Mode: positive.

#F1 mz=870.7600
High (>50%): m/z 81.0701 [C6H9+] 95.0855 [C7H11+] 109.1014 [C8H13+] 573.4885 [C37H65O4+] 575.5035 [C37H67O4+] 597.4880 [C39H65O4+]
Mid (10-50%): m/z 79.0545 [C6H7+] 83.0858 [C6H11+] 85.1014 [C6H13+] 91.0543 [C7H7+] 93.0700 [C7H9+] 107.0858 [C8H11+] 121.1012 [C9H13+] 123.1168 [C9H15+] 135.1171 [C10H15+] 147.1171 [C11H15+] 161.1327 [C12H17+] 261.2212 [C18H29O+] 574.4931 576.5057 598.4965 [C39H66O4+•]
Low (<10%): m/z 105.0699 [C8H9+] 119.0862 [C9H11+] 133.1012 [C10H13+] 145.1015 [C11H13+] 163.1480 [C12H19+] 173.1331 [C13H17+] 448.3490
Result: Tentative composition C55H100NO6+. RT = 150 s

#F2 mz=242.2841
High (>50%): m/z 242.2843 [C16H36N+ precursor]
Mid (10-50%): m/z 85.1013 [C6H13+]
Low (<10%): m/z 90.9767 107.9668 131.9744 159.9692 177.9799 184.8893
Result: Composition C16H36N+; not identified further. Likely class: Organonitrogen compounds. RT = 151 s

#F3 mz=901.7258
High (>50%): m/z 901.7267 [C57H98NaO6+ precursor]
Mid (10-50%): m/z 81.0701 [C6H9+] 95.0857 [C7H11+]
Low (<10%): m/z 79.0545 [C6H7+] 83.0857 [C6H11+] 91.0548 [C7H7+] 93.0700 [C7H9+] 97.1009 [C7H13+] 107.0856 [C8H11+] 109.1016 [C8H13+] 121.1012 [C9H13+] 123.1173 [C9H15+] 133.1013 [C10H13+] 135.1169 [C10H15+] 146.1094 149.1322 [C11H17+] 303.0058 597.4942 599.5059 [C39H67O4+] 601.5159 [C37H70NaO4+] 604.5276 619.4754 [C41H63O4+] 620.4784 621.4836 [C39H66NaO4+] 622.4885 623.5042 624.4960 782.5613
Result: Tentative composition C57H98NaO6+. RT = 153 s

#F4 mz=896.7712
High (>50%): m/z 81.0701 [C6H9+] 95.0856 [C7H11+] 597.4886 [C39H65O4+] 599.5038 [C39H67O4+] 601.5204 [C39H69O4+]
Mid (10-50%): m/z 79.0545 [C6H7+] 83.0856 [C6H11+] 91.0543 [C7H7+] 93.0700 [C7H9+] 97.1012 [C7H13+] 105.0699 [C8H9+] 107.0856 [C8H11+] 109.1012 [C8H13+] 119.0855 [C9H11+] 121.1012 [C9H13+] 123.1168 [C9H15+] 133.1012 [C10H13+] 135.1170 [C10H15+] 147.1170 [C11H15+] 149.1327 [C11H17+] 161.1326 [C12H17+] 261.2211 [C18H29O+] 263.2366 [C18H31O+] 598.4915 600.5067 602.5215
Low (<10%): m/z 131.0853 [C10H11+] 163.1476 [C12H19+]
Result: Level 3: TG 54:6 | C57H98O6 | [M+NH4]+. RT = 154 s

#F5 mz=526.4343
High (>50%): m/z 89.0598 133.0859
Mid (10-50%): m/z 85.1011 [C6H13+] 177.1125 327.2005 [C14H31O8+]
Low (<10%): m/z 87.0445 [C4H7O2+] 90.0633 131.1672 131.8760 179.8508 190.9019 239.1482 [C10H23O6+]
Result: Likely formula C27H56O8 ([M+NH4]+, ion C27H60NO8+). Likely class: Organooxygen compounds. RT = 157 s.
Candidates for C27H56O8 [M+NH4]+, with the chance of each: CCCCCCCCCCCCCOCCOCCOCCOCCOCCOCCOCCO: 19%; CCCCCCCCCCCC(C)OCCOCCOCCOCCOCCOCCOCCO (in silico): 10%; other: 71%

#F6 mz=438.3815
High (>50%): m/z 89.0598 133.0860 239.1490 [C10H23O6+]
Mid (10-50%): m/z 85.1013 [C6H13+] 177.1122 421.3524 [C23H49O6+ loss of NH3]
Low (<10%): m/z 87.0441 90.0632 97.1010 151.0965 162.9977 184.8907 195.1232 240.1534 371.1625 388.3522 393.3151 394.3254
Result: Likely formula C23H48O6 ([M+NH4]+, ion C23H52NO6+). Likely class: Organooxygen compounds. RT = 158 s.
Candidates for C23H48O6 [M+NH4]+, with the chance of each: 2-[2-[2-[2-(2-tridecoxyethoxy)ethoxy]ethoxy]ethoxy]ethanol, CCCCCCCCCCCCCOCCOCCOCCOCCOCCO: 30%; other: 70%

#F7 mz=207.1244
High (>50%): m/z 165.1136 [C8H13N4+ loss of C2H2O]
Mid (10-50%): m/z 83.0605 [C4H7N2+] 124.0870 [C6H10N3+ loss of C4H5NO] 148.0869 [C8H10N3+ loss of C2H5NO] 149.0711 [C8H9N2O+ loss of C2H6N2] 166.0976 [C8H12N3O+ loss of C2H3N] 166.1168 207.1245 [C10H15N4O+ precursor]
Low (<10%): m/z 84.0445 115.9642 125.0707 [C6H9N2O+ loss of C4H6N2] 150.0661 165.0780 167.0808 190.0976 [C10H12N3O+ loss of NH3]
Result: Composition C10H15N4O+; not identified further. RT = 159 s

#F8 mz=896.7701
High (>50%): m/z 81.0701 [C6H9+] 95.0856 [C7H11+] 597.4878 [C39H65O4+] 599.5035 [C39H67O4+] 601.5193 [C39H69O4+]
Mid (10-50%): m/z 79.0545 [C6H7+] 83.0857 [C6H11+] 91.0543 [C7H7+] 93.0700 [C7H9+] 97.1012 [C7H13+] 105.0700 [C8H9+] 107.0856 [C8H11+] 109.1012 [C8H13+] 119.0856 [C9H11+] 121.1012 [C9H13+] 123.1169 [C9H15+] 133.1012 [C10H13+] 135.1168 [C10H15+] 147.1168 [C11H15+] 149.1326 [C11H17+] 161.1326 [C12H17+] 163.1484 [C12H19+] 261.2210 [C18H29O+] 263.2366 [C18H31O+] 598.4910 600.5071 602.5230
Low (<10%): m/z 175.1482 [C13H19+]
Result: triacylglycerol; TG 54:6; C57H98O6; [M+NH4]+. RT = 160 s

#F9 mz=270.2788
High (>50%): m/z 270.2790 [C17H36NO+ precursor]
Mid (10-50%): m/z 158.1543 [C9H20NO+]
Low (<10%): m/z 102.0912 [C5H12NO+] 107.0856 [C8H11+] 116.1072 [C6H14NO+] 135.0031 159.1579 184.8898 228.2326 [C14H30NO+ loss of C3H6]
Result: Likely formula C17H35NO ([M+H]+, ion C17H36NO+). RT = 161 s.
Candidates for C17H35NO [M+H]+, with the chance of each: N-octylnonanamide, CCCCCCCCNC(=O)CCCCCCCC: 14%; N-(2-ethylhexyl)-3,5,5-trimethylhexanamide, CCCCC(CC)CNC(=O)CC(C)CC(C)(C)C: 9%; 7-methyl-N-octyloctanamide, CCCCCCCCNC(=O)CCCCCC(C)C: 6%; other: 71%

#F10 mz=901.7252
High (>50%): m/z 901.7259 [C57H98NaO6+ precursor]
Mid (10-50%): m/z 81.0701 [C6H9+] 95.0856 [C7H11+]
Low (<10%): m/z 79.0545 [C6H7+] 83.0856 [C6H11+] 91.0544 [C7H7+] 93.0700 [C7H9+] 97.1012 [C7H13+] 105.0701 [C8H9+] 107.0859 [C8H11+] 109.1012 [C8H13+] 119.0858 [C9H11+] 121.1012 [C9H13+] 123.1169 [C9H15+] 133.1013 [C10H13+] 135.1166 [C10H15+] 149.1327 [C11H17+] 597.4895 [C39H65O4+] 599.5031 600.5125 601.5201 [C39H69O4+] 602.5212 619.4739 [C41H63O4+] 620.4737 621.4865 622.4897 623.5025 624.5063
Result: Tentative composition C57H98NaO6+. RT = 165 s

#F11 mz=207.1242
High (>50%): m/z 165.1137 [C8H13N4+ loss of C2H2O]
Mid (10-50%): m/z 83.0606 [C4H7N2+] 124.0870 [C6H10N3+ loss of C4H5NO] 148.0870 [C8H10N3+ loss of C2H5NO] 149.0712 [C8H9N2O+ loss of C2H6N2] 166.0977 [C8H12N3O+ loss of C2H3N] 190.0974 [C10H12N3O+ loss of NH3] 207.1248 [C10H15N4O+ precursor]
Low (<10%): m/z 80.9480 81.0426 84.0446 [C4H6NO+] 107.0604 115.9640 125.0708 [C6H9N2O+ loss of C4H6N2] 125.0822 149.1074 150.0663 [C7H8N3O+ loss of C3H7N] 164.1184 165.0770 166.1170 167.0808
Result: Composition C10H15N4O+; not identified further. RT = 165 s

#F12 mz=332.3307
High (>50%): m/z 332.3309 [C23H42N+ precursor]
Mid (10-50%): m/z 91.0543 [C7H7+] 128.9536 149.0600 240.2687 [C16H34N+ loss of C7H8]
Low (<10%): m/z 92.0577 101.0711 124.0868 125.0899 159.1161 165.1133 166.1165 184.8896 195.9703 207.1233 208.1270 241.2496 241.2726 243.7285 286.8604
Result: Composition C23H42N+; not identified further. Likely class: Benzene and substituted derivatives. RT = 166 s

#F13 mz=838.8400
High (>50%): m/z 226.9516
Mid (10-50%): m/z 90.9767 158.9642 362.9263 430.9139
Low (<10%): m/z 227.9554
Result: No annotation. RT = 170 s

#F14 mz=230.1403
High (>50%): m/z 230.1403 [C12H16N5+ precursor]
Mid (10-50%): m/z 148.0870 [C8H10N3+ loss of C4H6N2]
Low (<10%): m/z 82.0653 [C5H8N+] 84.9597 107.0604 [C6H7N2+] 111.0443 115.9641 117.9598 118.9497 119.9754 120.9649 121.9728 124.0865 [C6H10N3+] 125.0712 129.0544 136.9597 144.9893 147.0654 147.9524 149.0710 149.0917 162.9981 164.9668 164.9837 165.9624 189.1140 [C10H13N4+ loss of C2H3N] 190.0969 213.1140 [C12H13N4+ loss of NH3]
Result: Composition C12H16N5+; not identified further. Likely class: Diazines. RT = 183 s

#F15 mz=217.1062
High (>50%): m/z 155.0704 [C8H11O3+ loss of C2H6O2] 173.0809 [C8H13O4+ loss of C2H4O] 217.1059 [C10H17O5+ precursor]
Mid (10-50%): m/z 83.0494 [C5H7O+] 111.0440 [C6H7O2+] 129.0544 [C6H9O3+ loss of C4H8O2] 133.9273 151.9379 153.9377
Low (<10%): m/z 80.9481 82.0219 82.0265 89.0599 [C4H9O2+] 101.0603 [C5H9O2+] 103.8618 111.1163 128.9507 129.0701 134.0133 135.9258 152.9392 156.0735 159.0072 174.0846 175.0984 176.9716 194.9826 199.0965 [C10H15O4+ loss of H2O]
Result: Composition C10H17O5+; not identified further. RT = 186 s.
Candidates, with the chance of each: Lactone G (AA-DEG), O=C1CCCCC(=O)OCCOCCO1 as [M+H]+: 30%; bis(2-hydroxyethyl) hexanedioate, O=C(CCCCC(=O)OCCO)OCCO as [M+H-H2O]+: 10%; 6-[2-(2-hydroxyethoxy)ethoxy]-6-oxohexanoic acid, O=C(O)CCCCC(=O)OCCOCCO as [M+H-H2O]+: 9%; other: 51%

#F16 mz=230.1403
High (>50%): m/z 230.1404 [C12H16N5+ precursor]
Mid (10-50%): m/z 148.0869 [C8H10N3+ loss of C4H6N2] 189.1137 [C10H13N4+ loss of C2H3N]
Low (<10%): m/z 82.0653 [C5H8N+] 84.9599 101.0601 107.0604 [C6H7N2+] 111.0440 119.9576 119.9757 120.9648 121.9730 124.0870 [C6H10N3+] 128.9509 129.0547 146.0692 147.0655 149.0718 149.0820 [C7H9N4+ loss of C5H7N] 159.0085 164.9673 164.9836 165.9630 166.0001 186.1008 190.0975 191.0348 192.9104
Result: Composition C12H16N5+; not identified further. Likely class: Diazines. RT = 189 s

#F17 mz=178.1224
High (>50%): m/z 178.1225 [C11H16NO+ precursor]
Mid (10-50%): m/z 91.0543 [C7H7+ loss of C4H9NO] 119.0492 [C8H7O+ loss of C3H9N] 149.0234 155.9749
Low (<10%): m/z 84.9600 96.9375 102.9481 103.0756 105.0336 [C7H5O+ loss of C4H11N] 113.9637 114.9479 119.9507 120.0526 126.9717 128.9508 131.0852 132.9587 135.9452 136.0867 137.9639 140.9512 141.9589 142.9668 144.9828 146.9613 150.0267 172.9522
Result: Composition C11H16NO+; not identified further. RT = 189 s

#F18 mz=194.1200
High (>50%): m/z 194.1176 [C11H16NO2+ precursor]
Mid (10-50%): m/z 89.0598 133.0859 135.0441 [C8H7O2+ loss of C3H9N] 141.9702 142.9783 170.9732
Low (<10%): m/z 82.9333 84.9597 98.0601 107.0855 [C8H11+ loss of C3H5NO2] 107.9603 135.1164 [C10H15+ loss of CHNO2] 136.0477 138.0660 149.0122 149.0596 [C9H9O2+ loss of C2H7N] 153.0269 156.9578 163.0756 [C10H11O2+ loss of CH5N] 165.9346 167.0700 169.9743 169.9900 171.0377 177.0912 [C11H13O2+ loss of NH3] 177.1129 177.1631
Result: Composition C11H16NO2+; not identified further. RT = 234 s

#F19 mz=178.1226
High (>50%): m/z 178.1226 [C11H16NO+ precursor]
Mid (10-50%): m/z 91.0542 [C7H7+ loss of C4H9NO] 119.0492 [C8H7O+ loss of C3H9N] 128.9507 146.9612 149.0234
Low (<10%): m/z 84.9597 88.0216 88.9685 90.9477 103.0753 105.0335 [C7H5O+ loss of C4H11N] 107.9502 114.9719 118.0864 120.0523 125.9610 135.9453 141.9596 147.0431 150.0272 153.9558 155.9746 158.9612 159.0803 161.0593 161.0962 172.9520
Result: Composition C11H16NO+; not identified further. RT = 248 s

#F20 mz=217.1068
High (>50%): m/z 111.0442 [C6H7O2+] 155.0703 [C8H11O3+ loss of C2H6O2] 173.0809 [C8H13O4+ loss of C2H4O] 217.1064 [C10H17O5+ precursor]
Mid (10-50%): m/z 83.0491 [C5H7O+] 89.0598 [C4H9O2+] 101.0597 [C5H9O2+] 129.0546 [C6H9O3+ loss of C4H8O2] 194.9429 199.0961 [C10H15O4+ loss of H2O]
Low (<10%): m/z 85.0649 111.1168 121.0646 129.0700 149.0130 156.0731 174.0843 176.9713
Result: Composition C10H17O5+; not identified further. RT = 251 s

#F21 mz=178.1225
High (>50%): m/z 178.1226 [C11H16NO+ precursor]
Mid (10-50%): m/z 91.0542 [C7H7+ loss of C4H9NO] 119.0492 [C8H7O+ loss of C3H9N] 128.9509 149.0232
Low (<10%): m/z 88.0215 88.9686 93.0698 103.0751 105.0336 [C7H5O+ loss of C4H11N] 107.9506 114.9714 118.0862 119.0852 120.0524 121.1008 125.9605 132.9591 135.9453 137.0602 137.9638 146.9613 150.0268 153.9560 155.9745 158.9613 159.0803 172.9526
Result: Composition C11H16NO+; not identified further. RT = 253 s

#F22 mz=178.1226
High (>50%): m/z 178.1226 [C11H16NO+ precursor]
Mid (10-50%): m/z 91.0542 [C7H7+ loss of C4H9NO] 119.0492 [C8H7O+ loss of C3H9N] 149.0235
Low (<10%): m/z 84.9598 88.0216 103.0750 105.0336 [C7H5O+ loss of C4H11N] 118.0865 120.0526 125.9609 128.9508 132.9589 135.9453 136.0868 146.9613 150.0265 153.9560 155.9747 158.9620 172.9521
Result: Composition C11H16NO+; not identified further. RT = 258 s

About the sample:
Instrument: Q Exactive
Study design: Fecal metabolomics of male Sprague Dawley rats fed a control diet or a prebiotic diet (galactooligosaccharides and polydextrose) over several weeks. Samples were collected at two research sites, alongside environmental and blank controls.
Sample: run type: blank
Title: ONR RatStudy
Repository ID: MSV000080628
